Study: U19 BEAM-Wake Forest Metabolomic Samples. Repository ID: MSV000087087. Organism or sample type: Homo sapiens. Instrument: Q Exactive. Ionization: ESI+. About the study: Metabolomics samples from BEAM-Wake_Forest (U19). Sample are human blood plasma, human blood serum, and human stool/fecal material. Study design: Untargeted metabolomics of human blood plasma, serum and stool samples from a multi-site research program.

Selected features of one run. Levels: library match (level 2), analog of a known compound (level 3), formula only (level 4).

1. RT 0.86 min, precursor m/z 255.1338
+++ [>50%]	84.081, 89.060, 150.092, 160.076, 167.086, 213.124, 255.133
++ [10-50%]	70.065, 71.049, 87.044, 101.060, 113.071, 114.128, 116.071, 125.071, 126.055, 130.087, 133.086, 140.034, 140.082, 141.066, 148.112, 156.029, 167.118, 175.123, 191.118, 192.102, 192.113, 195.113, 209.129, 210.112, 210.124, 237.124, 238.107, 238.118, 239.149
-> Ion C12H19N2O4+, likely [M+H]+ of C12H18N2O4; structure open. Class: Carboxylic acids and derivatives. (p = 0.72).
Structure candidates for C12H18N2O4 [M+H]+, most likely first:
- Pyridosine, Cc1cc(=O)c(O)cn1CCCCC(N)C(=O)O, p=0.21
- 2-acetamido-6-(5-oxo-2H-pyrrol-1-yl)hexanoic acid, CC(=O)NC(CCCCN1CC=CC1=O)C(=O)O, p=0.05
- Furosine, NC(CCCCNCC(=O)c1ccco1)C(=O)O, p=0.05
- pyrraline, NC(CCCCn1c(C=O)ccc1CO)C(=O)O, p=0.04
- CC(=O)NC(CCCNCc1ccco1)C(=O)O (in silico), p=0.03
- none of these, p=0.62
Annotated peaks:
- 70.065 C4H8N+
- 71.049 C4H7O+
- 84.081 C5H10N+
- 87.044 C4H7O2+
- 89.060 C4H9O2+
- 101.060 C5H9O2+
- 113.071 C5H9N2O+
- 114.128 C7H16N+
- 116.071 C5H10NO2+
- 125.071 C6H9N2O+
- 126.055 C6H8NO2+
- 130.087 C6H12NO2+
- 133.086 C6H13O3+
- 140.034 C6H6NO3+
- 141.066 C6H9N2O2+
- 148.112 C10H14N+
- 150.092 C9H12NO+
- 156.029 C6H6NO4+
- 160.076 C10H10NO+
- 167.118 C9H15N2O+
- 175.123 C11H15N2+
- 191.118 C11H15N2O+
- 192.102 C11H14NO2+
- 195.113 C10H15N2O2+
- 209.129 C11H17N2O2+
- 210.112 C11H16NO3+
- 213.124 C10H17N2O3+
- 237.124 C12H17N2O3+
- 238.107 C12H16NO4+
- 255.133 C12H19N2O4+ (precursor)

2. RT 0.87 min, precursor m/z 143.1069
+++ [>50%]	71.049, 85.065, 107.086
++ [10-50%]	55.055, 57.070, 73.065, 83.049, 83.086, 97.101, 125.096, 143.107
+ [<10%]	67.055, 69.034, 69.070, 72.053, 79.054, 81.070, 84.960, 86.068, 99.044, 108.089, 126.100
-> Composition C8H15O2+; not identified further. (p = 1.00).
Annotated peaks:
- 55.055 C4H7+
- 57.070 C4H9+
- 67.055 C5H7+
- 69.034 C4H5O+
- 71.049 C4H7O+
- 73.065 C4H9O+
- 79.054 C6H7+
- 81.070 C6H9+
- 83.049 C5H7O+
- 83.086 C6H11+
- 85.065 C5H9O+
- 97.101 C7H13+
- 99.044 C5H7O2+
- 107.086 C8H11+
- 125.096 C8H13O+
- 143.107 C8H15O2+ (precursor)

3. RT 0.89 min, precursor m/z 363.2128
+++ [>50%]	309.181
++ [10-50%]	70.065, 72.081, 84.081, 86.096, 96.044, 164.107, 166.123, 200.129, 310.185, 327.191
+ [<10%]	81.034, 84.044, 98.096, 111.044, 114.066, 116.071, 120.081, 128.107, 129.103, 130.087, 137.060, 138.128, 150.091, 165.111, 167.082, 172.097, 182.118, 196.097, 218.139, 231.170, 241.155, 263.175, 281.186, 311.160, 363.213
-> Ion C16H31N2O7+, likely [M+H]+ of C16H30N2O7; structure open. (p = 0.96).
Annotated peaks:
- 70.065 C4H8N+
- 72.081 C4H10N+
- 81.034 C5H5O+
- 84.044 C4H6NO+
- 84.081 C5H10N+
- 86.096 C5H12N+
- 96.044 C5H6NO+
- 111.044 C6H7O2+
- 116.071 C5H10NO2+
- 120.081 C8H10N+
- 128.107 C7H14NO+
- 129.103 C6H13N2O+
- 130.087 C6H12NO2+
- 137.060 C8H9O2+
- 138.128 C9H16N+
- 150.091 C9H12NO+
- 164.107 C10H14NO+
- 166.123 C10H16NO+
- 167.082 C8H11N2O2+
- 172.097 C8H14NO3+
- 182.118 C10H16NO2+
- 196.097 C10H14NO3+
- 200.129 C10H18NO3+
- 231.170 C11H23N2O3+
- 241.155 C12H21N2O3+
- 263.175 C15H23N2O2+
- 281.186 C15H25N2O3+
- 309.181 C16H25N2O4+
- 311.160 C15H23N2O5+
- 327.191 C16H27N2O5+
- 363.213 C16H31N2O7+ (precursor)

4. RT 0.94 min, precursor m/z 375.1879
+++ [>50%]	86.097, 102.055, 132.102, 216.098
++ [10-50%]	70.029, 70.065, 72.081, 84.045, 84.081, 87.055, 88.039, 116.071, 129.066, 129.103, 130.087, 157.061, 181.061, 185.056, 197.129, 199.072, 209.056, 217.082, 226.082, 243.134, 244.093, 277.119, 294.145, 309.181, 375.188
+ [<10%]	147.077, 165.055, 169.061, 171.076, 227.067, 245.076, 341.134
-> Ion C15H27N4O7+, likely [M+H]+ of C15H26N4O7; structure open. (p = 0.99).
Structure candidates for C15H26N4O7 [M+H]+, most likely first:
- Asn-Glu-Ile, CCC(C)C(NC(=O)C(CCC(=O)O)NC(=O)C(N)CC(N)=O)C(=O)O, p=0.09
- Asn-Glu-Leu, CC(C)CC(NC(=O)C(CCC(=O)O)NC(=O)C(N)CC(N)=O)C(=O)O, p=0.06
- none of these, p=0.85
Annotated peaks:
- 70.029 C3H4NO+
- 70.065 C4H8N+
- 72.081 C4H10N+
- 84.045 C4H6NO+
- 84.081 C5H10N+
- 86.097 C5H12N+
- 87.055 C3H7N2O+
- 88.039 C3H6NO2+
- 102.055 C4H8NO2+
- 116.071 C5H10NO2+
- 129.066 C5H9N2O2+
- 129.103 C6H13N2O+
- 130.087 C6H12NO2+
- 132.102 C6H14NO2+
- 147.077 C5H11N2O3+
- 157.061 C6H9N2O3+
- 165.055 C9H9O3+
- 169.061 C7H9N2O3+
- 171.076 C7H11N2O3+
- 181.061 C8H9N2O3+
- 185.056 C7H9N2O4+
- 197.129 C10H17N2O2+
- 199.072 C8H11N2O4+
- 216.098 C8H14N3O4+
- 217.082 C8H13N2O5+
- 226.082 C9H12N3O4+
- 227.067 C9H11N2O5+
- 243.134 C11H19N2O4+
- 244.093 C9H14N3O5+
- 245.076 C9H13N2O6+
- 277.119 C14H17N2O4+
- 294.145 C14H20N3O4+
- 375.188 C15H27N4O7+ (precursor)

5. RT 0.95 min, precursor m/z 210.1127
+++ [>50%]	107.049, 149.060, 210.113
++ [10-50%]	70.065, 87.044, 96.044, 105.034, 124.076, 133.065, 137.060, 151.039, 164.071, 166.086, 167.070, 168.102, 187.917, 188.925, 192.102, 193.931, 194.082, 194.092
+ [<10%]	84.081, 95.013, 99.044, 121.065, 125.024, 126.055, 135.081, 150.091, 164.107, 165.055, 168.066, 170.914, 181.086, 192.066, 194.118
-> Composition C11H16NO3+; not identified further. (p = 0.99).
Annotated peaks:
- 70.065 C4H8N+
- 84.081 C5H10N+
- 87.044 C4H7O2+
- 95.013 C5H3O2+
- 96.044 C5H6NO+
- 99.044 C5H7O2+
- 105.034 C7H5O+
- 107.049 C7H7O+
- 121.065 C8H9O+
- 124.076 C7H10NO+
- 125.024 C6H5O3+
- 126.055 C6H8NO2+
- 133.065 C9H9O+
- 135.081 C9H11O+
- 137.060 C8H9O2+
- 149.060 C9H9O2+
- 150.091 C9H12NO+
- 151.039 C8H7O3+
- 164.071 C9H10NO2+
- 164.107 C10H14NO+
- 165.055 C9H9O3+
- 166.086 C9H12NO2+
- 167.070 C9H11O3+
- 168.066 C8H10NO3+
- 168.102 C9H14NO2+
- 181.086 C10H13O3+
- 192.102 C11H14NO2+
- 194.082 C10H12NO3+
- 210.113 C11H16NO3+ (precursor)

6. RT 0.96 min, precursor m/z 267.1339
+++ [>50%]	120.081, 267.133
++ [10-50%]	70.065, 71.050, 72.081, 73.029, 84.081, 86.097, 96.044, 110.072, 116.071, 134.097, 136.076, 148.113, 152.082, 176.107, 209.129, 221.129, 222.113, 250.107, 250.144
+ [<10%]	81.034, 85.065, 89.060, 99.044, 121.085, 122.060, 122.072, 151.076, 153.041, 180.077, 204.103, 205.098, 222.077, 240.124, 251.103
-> Ion C13H19N2O4+, likely [M+H]+ of C13H18N2O4; structure open. (p = 0.84).
Annotated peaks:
- 70.065 C4H8N+
- 71.050 C4H7O+
- 72.081 C4H10N+
- 73.029 C3H5O2+
- 81.034 C5H5O+
- 84.081 C5H10N+
- 85.065 C5H9O+
- 86.097 C5H12N+
- 89.060 C4H9O2+
- 96.044 C5H6NO+
- 99.044 C5H7O2+
- 116.071 C5H10NO2+
- 120.081 C8H10N+
- 122.060 C7H8NO+
- 134.097 C9H12N+
- 136.076 C8H10NO+
- 148.113 C10H14N+
- 151.076 C9H11O2+
- 176.107 C11H14NO+
- 204.103 C12H14NO2+
- 205.098 C11H13N2O2+
- 209.129 C11H17N2O2+
- 221.129 C12H17N2O2+
- 222.077 C11H12NO4+
- 222.113 C12H16NO3+
- 240.124 C12H18NO4+
- 250.107 C13H16NO4+
- 251.103 C12H15N2O4+
- 267.133 C13H19N2O4+ (precursor)

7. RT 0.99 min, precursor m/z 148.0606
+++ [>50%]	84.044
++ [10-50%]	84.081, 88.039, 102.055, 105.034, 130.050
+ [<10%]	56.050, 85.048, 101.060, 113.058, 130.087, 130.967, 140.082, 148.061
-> [M+H]+ of C5H9NO4: glutamic acid, NC(CCC(=O)O)C(=O)O. Class: Carboxylic acids and derivatives. (p = 0.90).
Structure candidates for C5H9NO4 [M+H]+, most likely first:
- glutamic acid, NC(CCC(=O)O)C(=O)O, p=0.90
- none of these, p=0.10
Annotated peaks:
- 84.044 C4H6NO+
- 88.039 C3H6NO2+
- 102.055 C4H8NO2+
- 130.050 C5H8NO3+
- 148.061 C5H10NO4+ (precursor)

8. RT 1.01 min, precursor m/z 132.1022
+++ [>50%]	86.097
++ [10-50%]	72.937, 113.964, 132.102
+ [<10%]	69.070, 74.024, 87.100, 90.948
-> Ion C6H14NO2+, likely [M+H]+ of C6H13NO2; structure open. Class: Carboxylic acids and derivatives. (p = 0.98).
Structure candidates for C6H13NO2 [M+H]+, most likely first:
- Leucine, CC(C)CC(N)C(=O)O, p=0.11
- Isoleucine, CCC(C)C(N)C(=O)O, p=0.11
- Norleucine, CCCCC(N)C(=O)O, p=0.05
- none of these, p=0.73
Annotated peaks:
- 69.070 C5H9+
- 86.097 C5H12N+
- 132.102 C6H14NO2+ (precursor)

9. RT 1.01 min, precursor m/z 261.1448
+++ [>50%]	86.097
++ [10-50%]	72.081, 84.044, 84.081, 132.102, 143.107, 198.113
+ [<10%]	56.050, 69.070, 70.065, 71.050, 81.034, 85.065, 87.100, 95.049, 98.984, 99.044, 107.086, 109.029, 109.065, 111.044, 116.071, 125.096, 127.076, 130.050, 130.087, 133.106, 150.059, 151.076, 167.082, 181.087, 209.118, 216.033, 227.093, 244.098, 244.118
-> Ion C11H21N2O5+, likely [M+H]+ of C11H20N2O5; structure open. Class: Carboxylic acids and derivatives. (p = 0.96).
Annotated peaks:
- 56.050 C3H6N+
- 69.070 C5H9+
- 70.065 C4H8N+
- 71.050 C4H7O+
- 72.081 C4H10N+
- 81.034 C5H5O+
- 84.044 C4H6NO+
- 84.081 C5H10N+
- 85.065 C5H9O+
- 86.097 C5H12N+
- 95.049 C6H7O+
- 99.044 C5H7O2+
- 107.086 C8H11+
- 109.029 C6H5O2+
- 109.065 C7H9O+
- 111.044 C6H7O2+
- 116.071 C5H10NO2+
- 125.096 C8H13O+
- 127.076 C7H11O2+
- 130.050 C5H8NO3+
- 130.087 C6H12NO2+
- 132.102 C6H14NO2+
- 143.107 C8H15O2+
- 151.076 C9H11O2+
- 167.082 C8H11N2O2+
- 198.113 C10H16NO3+
- 244.118 C11H18NO5+

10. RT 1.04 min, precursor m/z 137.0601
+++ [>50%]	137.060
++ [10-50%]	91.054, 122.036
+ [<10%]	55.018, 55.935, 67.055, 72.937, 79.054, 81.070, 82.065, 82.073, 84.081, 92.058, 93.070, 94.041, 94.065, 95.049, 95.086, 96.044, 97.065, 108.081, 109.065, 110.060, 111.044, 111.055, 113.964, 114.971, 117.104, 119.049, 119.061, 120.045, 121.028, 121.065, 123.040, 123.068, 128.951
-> Composition C8H9O2+; not identified further. Possibly formed in the source. (p = 0.99).
Annotated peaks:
- 55.018 C3H3O+
- 67.055 C5H7+
- 79.054 C6H7+
- 81.070 C6H9+
- 91.054 C7H7+
- 93.070 C7H9+
- 94.041 C6H6O+•
- 95.049 C6H7O+
- 109.065 C7H9O+
- 111.044 C6H7O2+
- 119.049 C8H7O+
- 121.028 C7H5O2+
- 122.036 C7H6O2+•
- 137.060 C8H9O2+ (precursor)

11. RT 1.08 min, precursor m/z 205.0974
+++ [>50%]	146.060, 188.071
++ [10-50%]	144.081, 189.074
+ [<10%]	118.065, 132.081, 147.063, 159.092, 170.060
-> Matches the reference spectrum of Tryptophan. Formula C11H12N2O2, ion [M+H]+, structure NC(Cc1c[nH]c2ccccc12)C(=O)O. Could also be O=C(O)CNCc1c[nH]c2ccccc12. Compound class: Indoles and derivatives.
Annotated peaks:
- 118.065 C8H8N+
- 132.081 C9H10N+
- 144.081 C10H10N+
- 146.060 C9H8NO+
- 159.092 C10H11N2+
- 170.060 C11H8NO+
- 188.071 C11H10NO2+

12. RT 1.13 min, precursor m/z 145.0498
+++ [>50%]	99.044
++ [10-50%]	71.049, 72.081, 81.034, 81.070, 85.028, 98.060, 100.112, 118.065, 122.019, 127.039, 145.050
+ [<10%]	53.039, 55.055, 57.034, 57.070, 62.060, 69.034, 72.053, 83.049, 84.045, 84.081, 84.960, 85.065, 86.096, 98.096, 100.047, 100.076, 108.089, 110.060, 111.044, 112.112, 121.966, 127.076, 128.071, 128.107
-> Composition C6H9O4+; not identified further. (p = 1.00).
Annotated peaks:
- 55.055 C4H7+
- 57.034 C3H5O+
- 69.034 C4H5O+
- 71.049 C4H7O+
- 81.034 C5H5O+
- 83.049 C5H7O+
- 85.028 C4H5O2+
- 99.044 C5H7O2+
- 127.039 C6H7O3+
- 145.050 C6H9O4+ (precursor)

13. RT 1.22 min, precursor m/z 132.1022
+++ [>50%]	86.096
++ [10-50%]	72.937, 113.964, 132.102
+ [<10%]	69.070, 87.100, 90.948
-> Composition C6H14NO2+; not identified further. Class: Carboxylic acids and derivatives. Possibly formed in the source. (p = 1.00).
Annotated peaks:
- 69.070 C5H9+
- 86.096 C5H12N+
- 132.102 C6H14NO2+ (precursor)

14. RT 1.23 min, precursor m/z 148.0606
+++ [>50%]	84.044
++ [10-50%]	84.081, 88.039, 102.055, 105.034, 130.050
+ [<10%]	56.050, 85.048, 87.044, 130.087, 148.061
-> Formula C5H9NO4, ion [M+H]+. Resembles glutamic acid (NC(CCC(=O)O)C(=O)O) but not peak for peak; possibly an isomer. Compound class: Organic acids and derivatives / Carboxylic acids and derivatives.
Annotated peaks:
- 56.050 C3H6N+
- 84.044 C4H6NO+
- 102.055 C4H8NO2+
- 130.050 C5H8NO3+
- 148.061 C5H10NO4+ (precursor)

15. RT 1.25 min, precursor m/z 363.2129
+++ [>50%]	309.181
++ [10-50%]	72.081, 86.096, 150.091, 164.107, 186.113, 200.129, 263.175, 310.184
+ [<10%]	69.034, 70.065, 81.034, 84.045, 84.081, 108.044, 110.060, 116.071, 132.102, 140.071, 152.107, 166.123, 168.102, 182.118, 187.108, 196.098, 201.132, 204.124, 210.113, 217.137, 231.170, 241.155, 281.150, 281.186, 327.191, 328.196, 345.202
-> Ion C16H31N2O7+, likely [M+H]+ of C16H30N2O7; structure open. (p = 0.96).
Annotated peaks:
- 70.065 C4H8N+
- 72.081 C4H10N+
- 81.034 C5H5O+
- 84.081 C5H10N+
- 86.096 C5H12N+
- 116.071 C5H10NO2+
- 132.102 C6H14NO2+
- 140.071 C7H10NO2+
- 150.091 C9H12NO+
- 152.107 C9H14NO+
- 164.107 C10H14NO+
- 166.123 C10H16NO+
- 168.102 C9H14NO2+
- 186.113 C9H16NO3+
- 187.108 C8H15N2O3+
- 200.129 C10H18NO3+
- 204.124 C9H18NO4+
- 231.170 C11H23N2O3+
- 263.175 C15H23N2O2+
- 281.150 C14H21N2O4+
- 309.181 C16H25N2O4+
- 327.191 C16H27N2O5+
- 345.202 C16H29N2O6+

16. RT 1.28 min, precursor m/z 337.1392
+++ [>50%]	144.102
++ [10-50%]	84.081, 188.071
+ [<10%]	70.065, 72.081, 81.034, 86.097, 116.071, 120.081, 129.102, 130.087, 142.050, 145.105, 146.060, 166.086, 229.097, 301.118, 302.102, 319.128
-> Ion C16H21N2O6+, likely [M+H]+ of C16H20N2O6; structure open. (p = 0.81).
Annotated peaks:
- 70.065 C4H8N+
- 72.081 C4H10N+
- 84.081 C5H10N+
- 86.097 C5H12N+
- 116.071 C5H10NO2+
- 120.081 C8H10N+
- 130.087 C6H12NO2+
- 144.102 C7H14NO2+
- 146.060 C9H8NO+
- 188.071 C11H10NO2+
- 229.097 C13H13N2O2+
- 302.102 C16H16NO5+
- 319.128 C16H19N2O5+

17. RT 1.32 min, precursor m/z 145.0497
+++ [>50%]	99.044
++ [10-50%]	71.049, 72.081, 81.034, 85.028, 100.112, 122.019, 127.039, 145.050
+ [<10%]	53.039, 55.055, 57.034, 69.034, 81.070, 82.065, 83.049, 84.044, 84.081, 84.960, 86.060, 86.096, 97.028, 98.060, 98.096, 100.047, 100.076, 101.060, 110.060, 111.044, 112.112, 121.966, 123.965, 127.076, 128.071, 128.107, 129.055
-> Composition C6H9O4+; not identified further. (p = 1.00).
Annotated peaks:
- 57.034 C3H5O+
- 69.034 C4H5O+
- 71.049 C4H7O+
- 81.034 C5H5O+
- 83.049 C5H7O+
- 85.028 C4H5O2+
- 99.044 C5H7O2+
- 101.060 C5H9O2+
- 127.039 C6H7O3+
- 145.050 C6H9O4+ (precursor)

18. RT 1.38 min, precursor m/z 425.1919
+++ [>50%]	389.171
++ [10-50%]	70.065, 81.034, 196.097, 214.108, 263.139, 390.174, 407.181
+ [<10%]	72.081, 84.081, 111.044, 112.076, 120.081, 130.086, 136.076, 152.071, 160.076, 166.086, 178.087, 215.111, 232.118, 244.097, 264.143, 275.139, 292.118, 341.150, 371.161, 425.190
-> Ion C20H29N2O8+, likely [M+H]+ of C20H28N2O8; structure open. Class: Carboxylic acids and derivatives. (p = 0.98).
Structure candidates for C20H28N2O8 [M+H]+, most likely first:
- O=C(O)C(Cc1ccccc1)NC(=O)C1CCCN1CC(=O)C(O)C(O)C(O)CO (in silico), p=0.10
- O=C(O)C(Cc1ccccc1)NC(=O)C1CCCN1CC1(O)OC(CO)C(O)C1O (in silico), p=0.09
- none of these, p=0.81
Annotated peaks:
- 70.065 C4H8N+
- 81.034 C5H5O+
- 84.081 C5H10N+
- 112.076 C6H10NO+
- 120.081 C8H10N+
- 166.086 C9H12NO2+
- 178.087 C10H12NO2+
- 196.097 C10H14NO3+
- 214.108 C10H16NO4+
- 232.118 C10H18NO5+
- 244.097 C14H14NO3+
- 263.139 C14H19N2O3+
- 292.118 C15H18NO5+
- 341.150 C19H21N2O4+
- 389.171 C20H25N2O6+
- 407.181 C20H27N2O7+
- 425.190 C20H29N2O8+ (precursor)
